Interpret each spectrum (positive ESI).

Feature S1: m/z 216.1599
86.097 (814) C5H12N+
128.107 (740) C7H14NO+ (C4H8O2 lost)
170.118 (999) C9H16NO2+ (C2H6O lost)
174.149 (120) C9H20NO2+ (C2H2O lost)
216.159 (31) C11H22NO3+ precursor
Assignment: C11H21NO3, seen as [M+H]+; assigned to Ethyl 3-(N-butylacetamido)propionate, CCCCN(CCC(=O)OCC)C(C)=O. Estimated probability 0.96. Observed at 416 s.
Chance of each structure for C11H21NO3 [M+H]+: Ethyl 3-(N-butylacetamido)propionate, CCCCN(CCC(=O)OCC)C(C)=O (96%); other (4%)

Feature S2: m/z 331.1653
107.086 (128) C8H11+
109.065 (103) C7H9O+
119.086 (92) C9H11+
131.086 (97) C10H11+
136.076 (197) C8H10NO+
148.076 (434) C9H10NO+
157.101 (100) C12H13+
165.048 (137)
180.102 (999) C10H14NO2+
194.081 (173) C10H12NO3+
208.097 (652) C11H14NO3+
210.113 (90) C11H16NO3+
271.143 (145)
285.149 (125)
285.185 (105)
299.137 (116)
313.144 (114)
313.180 (137)
Assignment: Composition C18H23N2O4+; not identified further. Estimated probability 0.97. Observed at 417 s.

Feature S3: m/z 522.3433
81.070 (44) C6H9+
89.060 (60)
93.070 (50) C7H9+
95.049 (44) C6H7O+
95.086 (42) C7H11+
105.070 (45) C8H9+
107.086 (42) C8H11+
110.097 (445) C7H12N+
119.085 (44) C9H11+
121.102 (44) C9H13+
135.081 (86) C9H11O+
161.096 (44) C11H13O+
163.076 (52) C10H11O2+
416.316 (68) C26H42NO3+
434.327 (147) C26H44NO4+ (C3H4O3 lost)
487.184 (75)
504.331 (160) C29H46NO6+ (H2O lost)
522.343 (999) C29H48NO7+ precursor
Assignment: Composition C29H48NO7+; not identified further. Estimated probability 0.99. Observed at 418 s.

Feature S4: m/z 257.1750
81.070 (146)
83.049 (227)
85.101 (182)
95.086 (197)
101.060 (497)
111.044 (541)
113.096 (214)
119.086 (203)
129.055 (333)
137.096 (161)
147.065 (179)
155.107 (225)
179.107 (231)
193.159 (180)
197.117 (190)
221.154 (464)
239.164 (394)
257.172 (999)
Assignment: Unassigned. Observed at 419 s.

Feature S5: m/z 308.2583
84.045 (28)
84.081 (53) C5H10N+
86.060 (69) C4H8NO+
87.044 (150) C4H7O2+
98.060 (154) C5H8NO+
102.055 (90) C4H8NO2+
104.071 (639) C4H10NO2+
116.071 (411) C5H10NO2+
152.107 (57) C9H14NO+
166.159 (48) C11H20N+
170.118 (434) C9H16NO2+
172.133 (434) C9H18NO2+
184.134 (204) C10H18NO2+
238.180 (367) C14H24NO2+ (C5H10 lost)
240.196 (894) C14H26NO2+ (C5H8 lost)
308.258 (999) C19H34NO2+ precursor
Assignment: Composition C19H34NO2+; not identified further. Estimated probability 1.00. Observed at 420 s.

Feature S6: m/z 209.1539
81.070 (318) C6H9+
93.070 (627) C7H9+
99.044 (487) C5H7O2+
99.081 (702) C6H11O+
105.070 (479) C8H9+
107.086 (552) C8H11+
119.086 (654) C9H11+ (C4H10O2 lost)
121.101 (403) C9H13+ (C4H8O2 lost)
125.096 (767) C8H13O+ (C5H8O lost)
131.086 (519) C10H11+ (C3H10O2 lost)
133.101 (999) C10H13+ (C3H8O2 lost)
135.081 (334) C9H11O+ (C4H10O lost)
149.096 (387) C10H13O+ (C3H8O lost)
149.133 (360) C11H17+ (C2H4O2 lost)
151.112 (727) C10H15O+ (C3H6O lost)
153.091 (343) C9H13O2+ (C4H8 lost)
173.133 (502) C13H17+ (2 H2O lost)
191.143 (314) C13H19O+ (H2O lost)
Assignment: Composition C13H21O2+; not identified further. Estimated probability 1.00. Observed at 420 s.

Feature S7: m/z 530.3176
115.076 (285) C6H11O2+
117.055 (999) C5H9O3+
161.081 (111) C7H13O4+
530.321 (45) C23H48NO12+ precursor
Assignment: Ion C23H48NO12+, likely [M+NH4]+ of C23H44O12; structure open. Class: Carboxylic acids and derivatives. Estimated probability 0.95. Observed at 422 s.
Chance of each structure: C=COCCOCCOCCOCCOCCOCCOCCOCCOCCOCC(=O)OC as [M+NH4]+ (39%); COC(=O)COCCOCCOCCOCCOCCOCCOCCOCCOCCOCCN as [M+H]+ (3%); COC(=O)COCCOCCOCCOCCOCCOCCOCCOCC(=O)OC(C)(C)C as [M+NH4]+ (3%); other (55%)

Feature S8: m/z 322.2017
83.049 (412) C5H7O+
87.044 (440) C4H7O2+
101.060 (639) C5H9O2+
105.055 (97) C4H9O3+
115.075 (999) C6H11O2+
119.070 (187) C5H11O3+
121.065 (93) C8H9O+
133.086 (148)
154.123 (75) C9H16NO+
155.070 (113) C8H11O3+
169.086 (105) C9H13O3+
173.081 (104) C8H13O4+
187.097 (78) C9H15O4+
201.112 (106) C10H17O4+
219.123 (133)
304.191 (184) C18H26NO3+ (H2O lost)
305.139 (64)
322.202 (699) C18H28NO4+ precursor
Assignment: Composition C18H28NO4+; not identified further. Estimated probability 1.00. Observed at 423 s.

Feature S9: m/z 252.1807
87.044 (33)
89.060 (31)
103.075 (83) C5H11O2+
117.055 (999) C5H9O3+
179.092 (112) C7H15O5+ (C4H11N lost)
192.102 (61)
220.097 (121)
235.154 (91) C11H23O5+ (NH3 lost)
Assignment: Composition C11H26NO5+; not identified further. Class: Carboxylic acids and derivatives. Estimated probability 1.00. Observed at 424 s.

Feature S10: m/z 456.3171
81.070 (91) C6H9+
87.044 (82) C4H7O2+
89.060 (398) C4H9O2+
99.044 (322) C5H7O2+
117.055 (223) C5H9O3+
121.101 (130) C9H13+
131.070 (95) C6H11O3+
133.086 (295) C6H13O3+
139.112 (171) C9H15O+
155.107 (96) C9H15O2+
177.112 (106) C8H17O4+
183.138 (999) C11H19O2+
283.174 (105)
375.180 (81)
403.170 (84)
407.171 (91)
421.187 (138)
421.276 (162)
Assignment: Ion C21H46NO9+, likely [M+NH4]+ of C21H42O9; structure open. Class: Fatty Acyls. Estimated probability 0.92. Observed at 424 s.

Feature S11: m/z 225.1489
85.065 (79) C5H9O+
95.086 (105) C7H11+
99.044 (84) C5H7O2+
105.070 (62) C8H9+
107.086 (150) C8H11+
109.101 (999) C8H13+
113.060 (65) C6H9O2+
119.086 (86) C9H11+
121.101 (175) C9H13+
131.086 (78) C10H11+ (C3H10O3 lost)
147.117 (214) C11H15+ (C2H6O3 lost)
149.096 (283) C10H13O+ (C3H8O2 lost)
161.133 (85) C12H17+ (CH2O2 + H2O lost)
165.091 (67) C10H13O2+ (C3H8O lost)
165.128 (153) C11H17O+ (C2H4O2 lost)
189.128 (162) C13H17O+ (2 H2O lost)
207.138 (189) C13H19O2+ (H2O lost)
225.149 (326) C13H21O3+ precursor
Assignment: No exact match. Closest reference: 7-methylidene-10-oxo-4-propan-2-ylundec-5-enoic acid, C=C(C=CC(CCC(=O)O)C(C)C)CCC(C)=O ([M+H]+ 253.1798), shifted by -28.0313 (-C2H4). Ion C13H21O3+, neutral C13H20O3. The scaffold is a hypothesis. Observed at 425 s.

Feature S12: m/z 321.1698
81.070 (226) C6H9+
95.086 (207) C7H11+
107.086 (292) C8H11+
109.065 (206) C7H9O+
119.086 (264) C9H11+
133.101 (250) C10H13+
145.101 (227) C11H13+
157.102 (235) C12H13+
159.117 (235) C12H15+
171.117 (225) C13H15+
215.143 (217) C15H19O+
243.138 (296) C16H19O2+ (C2H6O3 lost)
257.154 (307) C17H21O2+ (CH2O2 + H2O lost)
261.149 (286) C16H21O3+ (C2H4O2 lost)
275.165 (295) C17H23O3+ (CH2O2 lost)
285.149 (229) C18H21O3+ (2 H2O lost)
303.159 (497) C18H23O4+ (H2O lost)
321.169 (999) C18H25O5+ precursor
Assignment: Ion C18H25O5+, likely [M+H]+ of C18H24O5; structure open. Estimated probability 0.88. Observed at 425 s.

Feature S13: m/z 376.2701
81.070 (216) C6H9+
93.070 (141) C7H9+
95.086 (252) C7H11+
102.091 (163)
107.086 (181) C8H11+
109.065 (401) C7H9O+
109.102 (211) C8H13+
119.086 (149) C9H11+
120.102 (489)
121.101 (147) C9H13+
123.081 (247) C8H11O+
125.096 (156) C8H13O+
149.096 (180) C10H13O+
159.117 (118) C12H15+
273.185 (257) C18H25O2+
291.195 (999) C18H27O3+ (CH11NO3 lost)
305.211 (345) C19H29O3+ (H9NO3 lost)
358.202 (356)
Assignment: Composition C19H38NO6+; not identified further. Class: Fatty Acyls. Estimated probability 0.99. Observed at 426 s.

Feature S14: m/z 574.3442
115.076 (291) C6H11O2+
117.055 (999) C5H9O3+
161.081 (107) C7H13O4+
574.345 (37) C25H52NO13+ precursor
Assignment: Ion C25H52NO13+, likely [M+NH4]+ of C25H48O13; structure open. Class: Carboxylic acids and derivatives. Estimated probability 0.97. Observed at 427 s.
Chance of each structure: C=COCCOCCOCCOCCOCCOCCOCCOCCOCCOCCOCC(=O)OC as [M+NH4]+ (42%); CCCC(=O)OCCOCCOCCOCCOCCOCCOCCOCCOCCOCC(=O)OC as [M+NH4]+ (8%); C=COCCOCCOCCOCCOCCOCCOCCOCCOCCOCCOCCC(=O)O as [M+NH4]+ (8%); COC(=O)COCCOCCOCCOCCOCCOCCOCCOCCOCC(=O)OC(C)(C)C as [M+NH4]+ (4%); COC(=O)COCCOCCOCCOCCOCCOCCOCCOCCOCCOCCOCCN as [M+H]+ (4%); other (34%)

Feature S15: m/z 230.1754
107.086 (100) C8H11+
119.086 (40) C9H11+
125.096 (81) C8H13O+
135.081 (98) C9H11O+ (C3H13NO2 lost)
153.091 (118) C9H13O2+ (C3H11NO lost)
170.154 (301) C10H20NO+ (C2H4O2 lost)
177.128 (48) C12H17O+ (2 H2O + NH3 lost)
195.138 (106) C12H19O2+ (H2O + NH3 lost)
198.149 (999) C11H20NO2+ (CH4O lost)
213.149 (41) C12H21O3+ (NH3 lost)
Assignment: Composition C12H24NO3+; not identified further. Estimated probability 1.00. Observed at 427 s.

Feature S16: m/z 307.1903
81.070 (63) C6H9+
95.085 (63) C7H11+
107.086 (64) C8H11+
109.065 (93) C7H9O+
119.086 (79) C9H11+
123.081 (159) C8H11O+
151.076 (999) C9H11O2+
159.117 (63) C12H15+
189.128 (276) C13H17O+
194.162 (168)
207.138 (467) C13H19O2+
222.157 (270)
229.123 (67) C15H17O2+ (C3H10O2 lost)
240.168 (148)
247.133 (69) C15H19O3+ (C3H8O lost)
289.143 (75)
289.180 (130) C18H25O3+ (H2O lost)
307.190 (310) C18H27O4+ precursor
Assignment: Composition C18H27O4+; not identified further. Estimated probability 1.00. Observed at 427 s.

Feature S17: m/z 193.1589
79.054 (999) C6H7+
81.070 (72) C6H9+
91.054 (109) C7H7+
93.070 (61) C7H9+
95.049 (39)
95.086 (103) C7H11+ (C6H10O lost)
99.081 (157) C6H11O+ (C7H10 lost)
105.070 (145) C8H9+ (C5H12O lost)
107.086 (54) C8H11+ (C5H10O lost)
109.101 (73) C8H13+ (C5H8O lost)
119.086 (197) C9H11+ (C4H10O lost)
123.081 (78) C8H11O+ (C5H10 lost)
133.101 (141) C10H13+ (C3H8O lost)
135.117 (46) C10H15+ (C3H6O lost)
147.117 (49) C11H15+ (C2H6O lost)
161.109 (46)
175.148 (299) C13H19+ (H2O lost)
193.158 (746) C13H21O+ precursor
Assignment: Composition C13H21O+; not identified further. Estimated probability 1.00. Observed at 429 s.

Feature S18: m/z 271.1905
81.070 (110) C6H9+
85.101 (230) C6H13+
95.086 (149) C7H11+
97.065 (147) C6H9O+
101.060 (113) C5H9O2+
109.101 (81) C8H13+
111.044 (99) C6H7O2+
113.060 (110) C6H9O2+
113.096 (314) C7H13O+
119.086 (79) C9H11+
125.060 (105) C7H9O2+
129.055 (241) C6H9O3+
155.107 (77) C9H15O2+
161.133 (107) C12H17+
179.143 (89) C12H19O+ (C3H8O3 lost)
193.159 (702) C13H21O+ (C2H6O3 lost)
221.154 (999) C14H21O2+ (CH6O2 lost)
239.164 (170) C14H23O3+ (CH4O lost)
Assignment: Ion C15H27O4+, likely [M+H]+ of C15H26O4; structure open. Estimated probability 0.85. Observed at 429 s.

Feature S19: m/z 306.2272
81.070 (61) C6H9+
85.101 (74) C6H13+
95.086 (86) C7H11+
99.080 (86) C6H11O+
113.096 (122) C7H13O+
129.055 (125) C6H9O3+
137.060 (82) C8H9O2+
137.096 (58) C9H13O+
155.107 (125) C9H15O2+
161.133 (61) C12H17+
175.148 (105) C13H19+
179.143 (72) C12H19O+
193.159 (560) C13H21O+
203.143 (58) C14H19O+
221.154 (999) C14H21O2+ (CH11NO3 lost)
239.164 (591) C14H23O3+ (CH9NO2 lost)
253.180 (125) C15H25O3+ (2 H2O + NH3 lost)
257.175 (68) C14H25O4+ (CH7NO lost)
Assignment: Ion C15H32NO5+, likely [M+NH4]+ of C15H28O5; structure open. Estimated probability 0.96. Observed at 430 s.

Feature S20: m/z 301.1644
81.070 (139) C6H9+
83.049 (193) C5H7O+
93.070 (116) C7H9+
95.086 (133) C7H11+
101.060 (736) C5H9O2+
107.086 (135) C8H11+
111.044 (546) C6H7O2+
115.076 (999) C6H11O2+
129.055 (371) C6H9O3+
131.086 (110) C10H11+
135.081 (102) C9H11O+
145.101 (140) C11H13+
157.102 (117) C12H13+
159.117 (109) C12H15+
169.086 (221) C9H13O3+
183.102 (141) C10H15O3+
187.097 (126) C9H15O4+
301.165 (568) C15H25O6+ precursor
Assignment: Composition C15H25O6+; not identified further. This ion alone may not settle the call. Estimated probability 0.93. Observed at 432 s.

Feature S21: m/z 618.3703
81.070 (31)
87.044 (105) C4H7O2+
89.060 (110) C4H9O2+
99.044 (51) C5H7O2+
99.081 (34)
103.039 (33)
115.076 (256) C6H11O2+
117.055 (999) C5H9O3+
127.076 (31)
131.070 (55) C6H11O3+
133.086 (83) C6H13O3+
143.107 (36)
161.081 (80) C7H13O4+
618.378 (32)
Assignment: Ion C27H56NO14+, likely [M+NH4]+ of C27H52O14; structure open. Estimated probability 0.92. Observed at 432 s.
Chance of each structure for C27H52O14 [M+NH4]+: C=COCCOCCOCCOCCOCCOCCOCCOCCOCCOCCOCCOCC(=O)OC (27%); C=COCCOCCOCCOCCOCCOCCOCCOCCOCCOCCOCCOCCC(=O)O (8%); CCCC(=O)OCCOCCOCCOCCOCCOCCOCCOCCOCCOCCOCC(=O)OC (5%); other (60%)

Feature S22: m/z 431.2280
83.049 (220) C5H7O+
85.029 (50) C4H5O2+
95.086 (61) C7H11+
101.060 (282) C5H9O2+
111.044 (999) C6H7O2+
123.080 (43) C8H11O+
129.055 (388) C6H9O3+
141.091 (48) C8H13O2+
147.065 (85) C6H11O4+
169.086 (338) C9H13O3+
187.097 (799) C9H15O4+
227.128 (311) C12H19O4+
245.139 (312) C12H21O5+
373.186 (202) C18H29O8+ (C3H6O lost)
431.228 (234) C21H35O9+ precursor
Assignment: Composition C21H35O9+; not identified further. Estimated probability 0.92. Observed at 433 s.

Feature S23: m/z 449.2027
83.049 (108) C5H7O+
87.044 (734) C4H7O2+
95.086 (68) C7H11+
101.060 (163) C5H9O2+
105.055 (155) C4H9O3+
111.044 (522) C6H7O2+
129.055 (204) C6H9O3+
155.070 (999) C8H11O3+
169.086 (192) C9H13O3+
173.081 (341) C8H13O4+
187.097 (430) C9H15O4+
191.092 (187) C8H15O5+
227.127 (152) C12H19O4+
245.139 (699) C12H21O5+
259.117 (150)
277.128 (70) C12H21O7+
373.186 (147) C18H29O8+ (C2H4O3 lost)
431.229 (248)
Assignment: Ion C20H33O11+, likely [M+H]+ of C20H32O11; structure open. Estimated probability 0.96. Observed at 434 s.
Chance of each structure for C20H32O11 [M+H]+: CC(O)CC(=O)OC(C)CC(=O)OC(C)CC(=O)OC(C)CC(=O)OC(C)CC(=O)O (27%); other (73%)

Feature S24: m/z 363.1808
81.070 (265) C6H9+
87.044 (310) C4H7O2+
93.070 (270) C7H9+
105.070 (321) C8H9+
107.086 (318) C8H11+
119.086 (283) C9H11+
133.101 (267) C10H13+
157.101 (262) C12H13+
197.133 (253) C15H17+
257.154 (333) C17H21O2+
271.166 (260)
285.149 (359) C18H21O3+ (C2H6O3 lost)
299.165 (412) C19H23O3+ (CH2O2 + H2O lost)
303.160 (266) C18H23O4+ (C2H4O2 lost)
317.175 (345) C19H25O4+ (CH2O2 lost)
327.159 (255) C20H23O4+ (2 H2O lost)
345.170 (774) C20H25O5+ (H2O lost)
363.180 (999) C20H27O6+ precursor
Assignment: Ion C20H27O6+, likely [M+H]+ of C20H26O6; structure open. Estimated probability 0.91. Observed at 435 s.

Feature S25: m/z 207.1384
87.044 (463) C4H7O2+
89.048 (329)
105.070 (366) C8H9+
107.086 (250) C8H11+
119.086 (589) C9H11+ (C4H8O2 lost)
121.101 (327) C9H13+ (C4H6O2 lost)
133.101 (301) C10H13+ (C3H6O2 lost)
139.112 (508) C9H15O+ (C4H4O lost)
147.081 (687) C10H11O+ (C3H8O lost)
147.117 (619) C11H15+ (C2H4O2 lost)
149.024 (485)
149.096 (250) C10H13O+ (C3H6O lost)
151.076 (219) C9H11O2+ (C4H8 lost)
161.096 (298) C11H13O+ (C2H6O lost)
161.133 (251) C12H17+ (CH2O2 lost)
165.128 (220) C11H17O+ (C2H2O lost)
189.128 (999) C13H17O+ (H2O lost)
207.139 (746) C13H19O2+ precursor
Assignment: Composition C13H19O2+; not identified further. Estimated probability 1.00. Observed at 436 s.

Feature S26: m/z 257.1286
184.112 (83) C13H14N+ (C2H3NO2 lost)
197.084 (71) C13H11NO+•
200.094 (113) C12H12N2O+•
201.103 (40) C12H13N2O+ (C3H4O lost)
201.139 (95) C13H17N2+ (C2O2 lost)
212.107 (200) C14H14NO+ (CH3NO lost)
213.066 (55) C12H9N2O2+ (C3H8 lost)
213.102 (38) C13H13N2O+ (C2H4O lost)
214.107 (60)
227.082 (49) C13H11N2O2+ (C2H6 lost)
228.089 (406) C13H12N2O2+•
229.098 (370) C13H13N2O2+ (C2H4 lost)
229.134 (598) C14H17N2O+ (CO lost)
239.119 (61) C15H15N2O+ (H2O lost)
240.102 (76) C15H14NO2+ (NH3 lost)
241.097 (92) C14H13N2O2+ (CH4 lost)
242.105 (591) C14H14N2O2+•
257.129 (999) C15H17N2O2+ precursor
Assignment: Composition C15H17N2O2+; not identified further. Estimated probability 1.00. Observed at 439 s.

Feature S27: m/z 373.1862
81.070 (44) C6H9+
83.049 (141) C5H7O+
93.070 (48) C7H9+
95.049 (41) C6H7O+
95.086 (95) C7H11+
101.060 (241) C5H9O2+
105.070 (58) C8H9+
107.086 (42) C8H11+
111.044 (676) C6H7O2+
123.081 (63) C8H11O+
129.055 (346) C6H9O3+
141.091 (41) C8H13O2+
147.066 (80) C6H11O4+
147.080 (46) C10H11O+
169.087 (193) C9H13O3+
187.097 (999) C9H15O4+
227.127 (118) C12H19O4+
355.191 (48)
Assignment: Composition C18H29O8+; not identified further. Estimated probability 0.96. Observed at 439 s.

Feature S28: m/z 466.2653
83.049 (76) C5H7O+
101.060 (156) C5H9O2+
111.044 (521) C6H7O2+
129.055 (198) C6H9O3+
147.065 (44) C6H11O4+
169.086 (191) C9H13O3+
187.097 (542) C9H15O4+
227.128 (150) C12H19O4+
245.139 (999) C12H21O5+
373.186 (234) C18H29O8+ (C3H11NO2 lost)
431.228 (482) C21H35O9+ (H2O + NH3 lost)
Assignment: Ion C21H40NO10+, likely [M+NH4]+ of C21H36O10; structure open. Estimated probability 0.95. Observed at 440 s.

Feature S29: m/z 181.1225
81.070 (64) C6H9+
83.049 (66) C5H7O+ (C6H10O lost)
93.070 (174) C7H9+ (C4H8O2 lost)
95.086 (118) C7H11+ (C4H6O2 lost)
97.065 (72) C6H9O+ (C5H8O lost)
107.086 (315) C8H11+ (C3H6O2 lost)
111.044 (311) C6H7O2+ (C5H10 lost)
111.081 (77) C7H11O+ (C4H6O lost)
121.065 (83) C8H9O+ (C3H8O lost)
121.101 (226) C9H13+ (C2H4O2 lost)
125.060 (475) C7H9O2+ (C4H8 lost)
135.081 (119) C9H11O+ (C2H6O lost)
135.117 (199) C10H15+ (CH2O2 lost)
145.101 (143) C11H13+ (2 H2O lost)
149.096 (90) C10H13O+ (CH4O lost)
153.128 (62) C10H17O+ (CO lost)
163.112 (209) C11H15O+ (H2O lost)
181.122 (999) C11H17O2+ precursor
Assignment: Ion C11H17O2+, likely [M+H]+ of C11H16O2; structure open. Estimated probability 0.82. Observed at 440 s.

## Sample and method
Source given for the study: environmental samples
Mass spectrometer: Q Exactive
Study design: Untargeted LC-MS/MS of solid-phase extracted dissolved organic matter from coral reef waters around Moorea. Samples include reef and mesocosm incubation waters with corals and algae, plus process blanks.
This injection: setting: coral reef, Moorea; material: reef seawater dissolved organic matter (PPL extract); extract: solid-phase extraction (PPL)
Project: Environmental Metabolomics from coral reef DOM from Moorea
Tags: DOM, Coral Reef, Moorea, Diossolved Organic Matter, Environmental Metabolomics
